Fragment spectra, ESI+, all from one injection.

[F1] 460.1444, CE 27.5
85.0289, 3
91.0547, 7 <C7H7+>
119.0493, 19 <C8H7O+>
147.0439, 100 <C9H7O2+>
Best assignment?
C19H26NO12+; most likely C19H22O12 as [M+NH4]+. No structure assigned. Confidence 0.89.

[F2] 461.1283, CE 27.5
57.0343, 13 <C3H5O+>
71.0499, 80 <C4H7O+>
75.0448, 2
79.0184, 4
83.0497, 4 <C5H7O+>
85.0290, 96 <C4H5O2+>
87.0446, 3
125.0237, 3
129.0547, 27 <C6H9O3+>
143.0340, 7 <C6H7O4+>
147.0652, 6 <C6H11O4+>
153.0182, 100 <C7H5O4+>
233.0445, 4
315.0700, 9 <C13H15O9+>
What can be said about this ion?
The ion is C19H25O13+. Confidence 0.99.
Candidates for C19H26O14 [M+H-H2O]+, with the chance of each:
- CC1OC(OCC2OC(OC(=O)c3cc(O)c(O)c(O)c3)C(O)C(O)C2O)C(O)C(O)C1O (0.16)
- other (0.84)

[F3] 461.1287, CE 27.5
57.0343, 12 <C3H5O+>
71.0499, 86 <C4H7O+>
75.0448, 4 <C3H7O2+>
79.0185, 2
83.0496, 3
85.0290, 96 <C4H5O2+>
87.0445, 2
97.0288, 2
111.0444, 2
129.0547, 30 <C6H9O3+>
143.0336, 5 <C6H7O4+>
147.0648, 6 <C6H11O4+>
153.0182, 100 <C7H5O4+>
233.0437, 3
315.0706, 10 <C13H15O9+>
Annotation?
The ion is C19H25O13+. Confidence 0.99.
Candidates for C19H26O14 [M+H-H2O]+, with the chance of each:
- CC1OC(OCC2OC(OC(=O)c3cc(O)c(O)c(O)c3)C(O)C(O)C2O)C(O)C(O)C1O (0.16)
- other (0.84)

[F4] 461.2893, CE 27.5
55.0551, 25 <C4H7+>
67.0550, 57 <C5H7+>
79.0548, 47 <C6H7+>
81.0341, 33 <C5H5O+>
81.0705, 61 <C6H9+>
83.0861, 22 <C6H11+>
91.0547, 47 <C7H7+>
93.0703, 44 <C7H9+>
95.0495, 36 <C6H7O+>
95.0859, 25 <C7H11+>
105.0701, 39 <C8H9+>
107.0859, 22 <C8H11+>
117.0701, 24 <C9H9+>
119.0856, 22 <C9H11+>
121.0649, 20 <C8H9O+>
129.0698, 23 <C10H9+>
131.0855, 30 <C10H11+>
145.0648, 18 <C10H9O+>
351.2311, 20 <C24H31O2+>
369.2418, 35 <C24H33O3+ (C3H8O3 lost)>
443.2783, 35 <C27H39O5+ (H2O lost)>
461.2892, 100 <precursor>
Annotation?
The ion is C27H41O6+. Confidence 0.97.

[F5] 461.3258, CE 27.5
55.0550, 5 <C4H7+>
67.0549, 9 <C5H7+>
79.0548, 5 <C6H7+>
81.0705, 12 <C6H9+>
93.0703, 5 <C7H9+>
95.0860, 15 <C7H11+>
105.0702, 7 <C8H9+>
109.1013, 6 <C8H13+>
111.0443, 7 <C6H7O2+>
123.0804, 10 <C8H11O+>
135.0803, 11 <C9H11O+>
149.0960, 5 <C10H13O+>
151.0753, 86 <C9H11O2+>
163.1118, 7 <C11H15O+>
165.0908, 14 <C10H13O2+>
173.0958, 6 <C12H13O+>
176.0831, 9
177.0909, 63 <C11H13O2+>
191.1065, 100 <C12H15O2+>
205.1222, 68 <C13H17O2+>
401.2581, 8
461.3250, 6 <precursor>
Best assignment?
The ion is C28H45O5+. Confidence 0.99.

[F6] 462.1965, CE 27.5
69.0342, 4
73.0291, 4
79.0548, 3
81.0340, 3
85.0290, 2
103.0546, 2
105.0702, 26 <C8H9+>
127.0390, 2
133.0648, 100 <C9H9O+>
134.0684, 2
153.0181, 2
Best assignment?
C20H32NO11+; most likely C20H28O11 as [M+NH4]+. No structure assigned. Confidence 0.99.
Candidates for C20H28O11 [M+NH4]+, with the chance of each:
- Oc1ccc(C=CCOC2OC(COC3OCC(O)C(O)C3O)C(O)C(O)C2O)cc1 (0.13)
- OCC1(O)COC(OCC2OC(OCC=Cc3ccc(O)cc3)C(O)C(O)C2O)C1O (in silico) (0.03)
- other (0.84)

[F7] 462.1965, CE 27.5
69.0343, 4 <C4H5O+>
73.0292, 4 <C3H5O2+>
79.0549, 3
81.0341, 4 <C5H5O+>
85.0290, 3
105.0702, 25 <C8H9+>
133.0648, 100 <C9H9O+>
153.0185, 3
Identity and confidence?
C20H32NO11+; most likely C20H28O11 as [M+NH4]+. No structure assigned. Likely class: Fatty Acyls. Confidence 0.99.
Candidates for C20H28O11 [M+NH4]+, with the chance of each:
- Oc1ccc(C=CCOC2OC(COC3OCC(O)C(O)C3O)C(O)C(O)C2O)cc1 (0.13)
- OCC1(O)COC(OCC2OC(OCC=Cc3ccc(O)cc3)C(O)C(O)C2O)C1O (in silico) (0.03)
- other (0.84)

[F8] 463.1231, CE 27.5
67.0549, 3
69.0342, 2
73.0291, 3
81.0704, 4 <C6H9+>
85.0289, 2
153.0182, 2
217.0493, 4
245.0443, 11 <C13H9O5+>
269.1746, 3
273.0390, 13 <C14H9O6+>
301.0338, 40 <C15H9O7+>
315.0493, 4
316.0572, 54 <C16H12O7+•>
317.0627, 2
331.0806, 100 <C17H15O7+>
332.0833, 3
463.1228, 34 <precursor>
What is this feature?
The ion is C22H23O11+. Confidence 1.00.

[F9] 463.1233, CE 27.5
165.0182, 8 <C8H5O4+>
296.0677, 10 <C17H12O5+•>
298.0467, 17 <C16H10O6+•>
300.0628, 7
311.0902, 5
313.0703, 100 <C17H13O6+>
314.0764, 7
319.0447, 7
324.0630, 11 <C18H12O6+•>
325.0697, 6 <C18H13O6+>
328.0579, 13 <C17H12O7+•>
338.0771, 7
339.0861, 14 <C19H15O6+>
343.0810, 67 <C18H15O7+>
353.1026, 13 <C20H17O6+>
367.0809, 41 <C20H15O7+ (C2H8O4 lost)>
379.0805, 11 <C21H15O7+ (CH8O4 lost)>
391.0812, 8 <C22H15O7+ (H8O4 lost)>
397.0915, 22 <C21H17O8+ (CH6O3 lost)>
409.0914, 19 <C22H17O8+ (3 H2O lost)>
427.1023, 21 <C22H19O9+ (2 H2O lost)>
445.1125, 11 <C22H21O10+ (H2O lost)>
Best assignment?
[M+H]+, C22H22O11, COc1cc(-c2cc(=O)c3c(O)c(C4OC(CO)C(O)C(O)C4O)c(O)cc3o2)ccc1O, Isoscoparin [level 2].

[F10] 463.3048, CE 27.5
55.0551, 26 <C4H7+>
67.0550, 75 <C5H7+>
69.0706, 23 <C5H9+>
79.0548, 59 <C6H7+>
81.0705, 70 <C6H9+>
91.0547, 85 <C7H7+>
93.0703, 65 <C7H9+>
95.0860, 44 <C7H11+>
105.0702, 78 <C8H9+>
107.0858, 27 <C8H11+>
117.0700, 36 <C9H9+>
119.0857, 44 <C9H11+>
129.0698, 27 <C10H9+>
131.0855, 61 <C10H11+>
133.1012, 27 <C10H13+>
143.0855, 28 <C11H11+>
145.1010, 36 <C11H13+>
353.2469, 44 <C24H33O2+>
371.2575, 51 <C24H35O3+ (C3H8O3 lost)>
389.2682, 61 <C24H37O4+ (C3H6O2 lost)>
445.2944, 100 <C27H41O5+ (H2O lost)>
463.3047, 41 <precursor>
What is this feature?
The ion is C27H43O6+. Confidence 0.93.

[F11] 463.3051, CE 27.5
55.0551, 18 <C4H7+>
67.0550, 81 <C5H7+>
69.0706, 28 <C5H9+>
79.0548, 52 <C6H7+>
81.0705, 100 <C6H9+>
83.0860, 21 <C6H11+>
91.0547, 30 <C7H7+>
93.0703, 78 <C7H9+>
95.0495, 12 <C6H7O+>
95.0860, 26 <C7H11+>
97.0652, 12 <C6H9O+>
105.0701, 11 <C8H9+>
107.0858, 40 <C8H11+>
111.0806, 11 <C7H11O+>
121.1013, 25 <C9H13+>
131.0856, 11 <C10H11+>
133.1011, 11 <C10H13+>
135.1167, 11 <C10H15+>
149.1324, 52 <C11H17+>
159.1166, 19 <C12H15+>
195.1377, 15 <C12H19O2+>
463.3050, 55 <precursor>
What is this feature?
The ion is C27H43O6+. Confidence 0.95.

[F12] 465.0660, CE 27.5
69.0343, 7 <C4H5O+>
73.0291, 4
81.0341, 5 <C5H5O+>
85.0290, 4
127.0392, 10 <C6H7O3+>
175.0392, 3
187.0392, 5 <C11H7O3+>
203.0336, 5 <C11H7O4+>
213.0181, 4
215.0336, 4
231.0287, 21 <C12H7O5+>
241.0129, 4
247.0233, 2
259.0237, 34 <C13H7O6+>
275.0183, 4
276.0262, 3
277.0342, 100 <C13H9O7+>
303.0135, 32
303.0485, 2
321.0227, 2
345.0623, 2
465.0648, 5 <precursor>
Annotation?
The ion is C20H17O13+. Confidence 0.99.

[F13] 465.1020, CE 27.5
85.0290, 8 <C4H5O2+>
137.0234, 37 <C7H5O3+>
153.0183, 11 <C7H5O4+>
181.0125, 7 <C8H5O5+>
199.0234, 11 <C8H7O6+>
299.0543, 8 <C16H11O6+>
302.0419, 30 <C15H10O7+•>
303.0492, 41 <C15H11O7+>
315.0494, 96 <C16H11O7+>
316.0569, 14 <C16H12O7+•>
319.0450, 7 <C15H11O8+>
327.0500, 19 <C17H11O7+>
329.0656, 7 <C17H13O7+>
341.0634, 7
345.0601, 100 <C17H13O8+>
355.0804, 12 <C19H15O7+>
369.0598, 29 <C19H13O8+ (C2H8O4 lost)>
399.0706, 28 <C20H15O9+ (CH6O3 lost)>
411.0700, 19 <C21H15O9+ (3 H2O lost)>
429.0815, 34 <C21H17O10+ (2 H2O lost)>
447.0919, 47 <C21H19O11+ (H2O lost)>
465.1024, 46 <precursor>
Which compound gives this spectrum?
The ion is C21H21O12+. Confidence 1.00.

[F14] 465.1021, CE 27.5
71.0499, 25 <C4H7O+>
85.0289, 29 <C4H5O2+>
129.0546, 7 <C6H9O3+>
137.0233, 10 <C7H5O3+>
153.0181, 14 <C7H5O4+>
164.0704, 5
165.0181, 5 <C8H5O4+>
183.0288, 4 <C8H7O5+>
217.0495, 5 <C12H9O4+>
245.0441, 6 <C13H9O5+>
273.0387, 5 <C14H9O6+>
303.0489, 6
315.0493, 26
319.0444, 100 <C15H11O8+>
329.0284, 6 <C16H9O8+>
341.0654, 5
345.0602, 20
369.0602, 11
399.0706, 5
411.0711, 6
429.0810, 6 <C21H17O10+ (2 H2O lost)>
465.1013, 4 <precursor>
What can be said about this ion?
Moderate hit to Myricitrin, Oc1cc(-c2oc3cc(O)cc(O)c3c(=O)c2OC2OC(C)C(O)C(O)C2O)cc(O)c1O; C21H20O12 as [M+H]+. The formula is firmer than the structure.

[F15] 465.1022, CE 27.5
57.0343, 2
73.0291, 5 <C3H5O2+>
153.0180, 5 <C7H5O4+>
219.0285, 2
244.0363, 4
245.0441, 2
289.0334, 2
290.0417, 5
301.0338, 5 <C15H9O7+>
317.0286, 7 <C15H9O8+>
318.0364, 52 <C15H10O8+•>
333.0597, 100 <C16H13O8+>
465.1021, 29 <precursor>
Annotation?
The ion is C21H21O12+. Confidence 0.99.

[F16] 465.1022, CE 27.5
61.0292, 7 <C2H5O2+>
71.0499, 6
85.0289, 11 <C4H5O2+>
91.0396, 4 <C3H7O3+>
97.0287, 4 <C5H5O2+>
137.0233, 5 <C7H5O3+>
153.0182, 9 <C7H5O4+>
165.0183, 3 <C8H5O4+>
229.0495, 6 <C13H9O4+>
257.0442, 3 <C14H9O5+>
303.0496, 100 <C15H11O7+>
319.0446, 21
Identity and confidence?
Putatively Hyperoside (C21H20O12, [M+H]+): O=c1c(OC2OC(CO)C(O)C(O)C2O)c(-c2ccc(O)c(O)c2)oc2cc(O)cc(O)c12 The spectrum does not separate it from Isoquercitroside (O=c1c(OC2OC(C(O)CO)C(O)C2O)c(-c2ccc(O)c(O)c2)oc2cc(O)cc(O)c12).

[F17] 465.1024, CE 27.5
137.0231, 4
153.0181, 9 <C7H5O4+>
165.0182, 9 <C8H5O4+>
183.0287, 6 <C8H7O5+>
229.0495, 6 <C13H9O4+>
259.0238, 6
277.0340, 17
285.1231, 7
303.0147, 6
303.0493, 100 <C15H11O7+>
315.0494, 53 <C16H11O7+>
316.0557, 5
327.0490, 6 <C17H11O7+>
341.0651, 10 <C18H13O7+>
345.0600, 38 <C17H13O8+>
355.0810, 8 <C19H15O7+>
369.0602, 20 <C19H13O8+ (C2H8O4 lost)>
381.0599, 6 <C20H13O8+ (CH8O4 lost)>
399.0709, 11 <C20H15O9+ (CH6O3 lost)>
411.0710, 10 <C21H15O9+ (3 H2O lost)>
429.0812, 10 <C21H17O10+ (2 H2O lost)>
447.0920, 6 <C21H19O11+ (H2O lost)>
Annotation?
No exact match. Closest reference: Eriodictyol-7-O-glucoside, O=C1CC(c2ccc(O)c(O)c2)Oc2cc(OC3OC(CO)C(O)C(O)C3O)cc(O)c21 ([M+H-H2O]+ 433.1129), shifted by +31.9898 (+O2). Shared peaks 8, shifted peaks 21. Ion formula C21H21O12+. The link is tentative.

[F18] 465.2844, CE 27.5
67.0550, 13 <C5H7+>
69.0706, 11 <C5H9+>
81.0705, 28 <C6H9+>
85.0289, 14 <C4H5O2+>
91.0547, 21 <C7H7+>
93.0704, 23 <C7H9+>
95.0496, 17 <C6H7O+>
95.0860, 32 <C7H11+>
105.0702, 51 <C8H9+>
107.0858, 34 <C8H11+>
109.1014, 19 <C8H13+>
111.0807, 16 <C7H11O+>
119.0856, 20 <C9H11+>
121.1013, 23 <C9H13+>
133.1011, 100 <C10H13+>
137.0960, 18 <C9H13O+>
139.1116, 13 <C9H15O+>
147.1166, 21 <C11H15+>
191.1429, 21 <C13H19O+>
209.1533, 13 <C13H21O2+>
285.2209, 16 <C20H29O+>
303.2315, 40 <C20H31O2+>
Identity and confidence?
The ion is C26H41O7+. Likely class: Prenol lipids. Confidence 0.94.

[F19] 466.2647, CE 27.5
55.0551, 5 <C4H7+>
57.0343, 10 <C3H5O+>
67.0550, 22 <C5H7+>
69.0343, 5 <C4H5O+>
69.0706, 10 <C5H9+>
79.0549, 15 <C6H7+>
81.0705, 64 <C6H9+>
83.0861, 5 <C6H11+>
85.0290, 11 <C4H5O2+>
91.0545, 7 <C7H7+>
93.0704, 23 <C7H9+>
95.0860, 13 <C7H11+>
97.0290, 7 <C5H5O2+>
97.0651, 6 <C6H9O+>
107.0859, 13 <C8H11+>
121.1011, 10 <C9H13+>
137.1326, 9 <C10H17+>
149.1325, 15 <C11H17+>
153.0181, 17 <C7H5O4+>
159.1171, 7 <C12H15+>
195.1378, 6 <C12H19O2+>
269.1746, 100 <C15H25O4+>
Best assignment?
C21H40NO10+; most likely C21H36O10 as [M+NH4]+. No structure assigned. Confidence 0.97.

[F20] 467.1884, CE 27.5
69.0342, 3
79.0184, 5 <C5H3O+>
81.0342, 2
97.0287, 12 <C5H5O2+>
109.0286, 3
120.0810, 4
125.0232, 3
127.0389, 4
143.0337, 8 <C6H7O4+>
153.0180, 100 <C7H5O4+>
154.0214, 2
185.0417, 2
217.0127, 3
287.1251, 8 <C15H20NaO4+>
305.1353, 64 <C15H22NaO5+>
323.0388, 2
467.1883, 90 <precursor>
Identity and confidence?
C21H32NaO10+; most likely C21H32O10 as [M+Na]+. No structure assigned. Confidence 0.96.

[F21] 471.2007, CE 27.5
69.0342, 6 <C4H5O+>
94.0417, 3
111.0442, 9 <C6H7O2+>
122.0363, 5
137.0596, 100 <C8H9O2+>
151.0756, 5 <C9H11O2+>
161.0591, 4
175.0752, 33 <C11H11O2+>
187.0753, 2
189.0908, 2
201.0909, 9 <C13H13O2+>
205.0854, 4
219.1009, 13 <C13H15O3+>
231.1013, 4
279.1001, 5
293.1150, 3
297.1118, 4
299.1277, 8 <C18H19O4+>
311.1272, 6 <C19H19O4+>
325.1429, 5 <C20H21O4+>
329.1376, 8 <C19H21O5+>
355.1537, 5 <C21H23O5+>
Which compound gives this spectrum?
The ion is C26H31O8+. Confidence 0.97.

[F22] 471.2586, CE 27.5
55.0550, 12 <C4H7+>
67.0549, 9 <C5H7+>
69.0342, 9 <C4H5O+>
69.0705, 9 <C5H9+>
81.0704, 20 <C6H9+>
83.0496, 19 <C5H7O+>
85.0290, 10 <C4H5O2+>
93.0704, 9 <C7H9+>
95.0858, 11 <C7H11+>
105.0701, 12 <C8H9+>
107.0858, 26 <C8H11+>
109.0652, 9 <C7H9O+>
109.1014, 12 <C8H13+>
119.0855, 10 <C9H11+>
121.1011, 14 <C9H13+>
133.1011, 100 <C10H13+>
135.0802, 10 <C9H11O+>
137.0960, 61 <C9H13O+>
149.1326, 10 <C11H17+>
165.0913, 9 <C10H13O2+>
191.1428, 56 <C13H19O+>
471.2534, 14 <precursor>
Identity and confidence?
C24H39O9+; most likely C24H38O9 as [M+H]+. No structure assigned. Confidence 0.91.

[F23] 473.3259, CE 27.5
67.0549, 32 <C5H7+>
81.0705, 100 <C6H9+>
93.0703, 50 <C7H9+>
95.0859, 45 <C7H11+>
105.0702, 34 <C8H9+>
107.0858, 49 <C8H11+>
109.0650, 27 <C7H9O+>
109.1014, 46 <C8H13+>
123.1171, 31 <C9H15+>
133.1012, 43 <C10H13+>
137.0597, 38 <C8H9O2+>
139.0752, 48 <C8H11O2+>
149.0595, 29 <C9H9O2+>
151.1116, 97 <C10H15O+>
161.0959, 42 <C11H13O+>
167.0702, 64 <C9H11O3+>
177.0908, 34 <C11H13O2+>
179.1063, 53 <C11H15O2+>
237.1122, 31 <C13H17O4+>
299.1633, 42 <C19H23O3+>
317.1745, 58 <C19H25O4+>
473.3259, 81 <precursor>
What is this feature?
The ion is C29H45O5+. Confidence 0.93.

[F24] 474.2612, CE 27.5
55.0551, 8 <C4H7+>
57.0343, 8 <C3H5O+>
67.0550, 19 <C5H7+>
69.0705, 8 <C5H9+>
79.0548, 28 <C6H7+>
81.0704, 16 <C6H9+>
91.0547, 24 <C7H7+>
93.0703, 28 <C7H9+>
95.0859, 12 <C7H11+>
105.0702, 20 <C8H9+>
107.0858, 13 <C8H11+>
117.0700, 4
119.0856, 16 <C9H11+>
121.1011, 9 <C9H13+>
131.0853, 7 <C10H11+>
133.1011, 9 <C10H13+>
135.1170, 5 <C10H15+>
145.1012, 5 <C11H13+>
147.1166, 7 <C11H15+>
161.1323, 5 <C12H17+>
259.2057, 5 <C18H27O+>
333.2420, 100 <C21H33O3+>
What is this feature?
[M+H]+ of LPE 18:4, C23H40NO7P (rule-based lipid annotation).

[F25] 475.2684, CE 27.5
55.0550, 12 <C4H7+>
67.0550, 24 <C5H7+>
79.0548, 37 <C6H7+>
81.0341, 75 <C5H5O+>
81.0704, 34 <C6H9+>
83.0861, 20 <C6H11+>
91.0548, 27 <C7H7+>
93.0704, 41 <C7H9+>
95.0496, 27 <C6H7O+>
95.0860, 41 <C7H11+>
105.0702, 21 <C8H9+>
107.0495, 15 <C7H7O+>
107.0858, 29 <C8H11+>
119.0857, 19 <C9H11+>
121.1011, 15 <C9H13+>
135.1167, 44 <C10H15+>
145.1011, 27 <C11H13+>
163.1115, 51 <C11H15O+>
181.1223, 14 <C11H17O2+>
193.1222, 25 <C12H17O2+>
227.1275, 100 <C12H19O4+>
475.2669, 65 <precursor>
What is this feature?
The ion is C27H39O7+. Confidence 0.98.
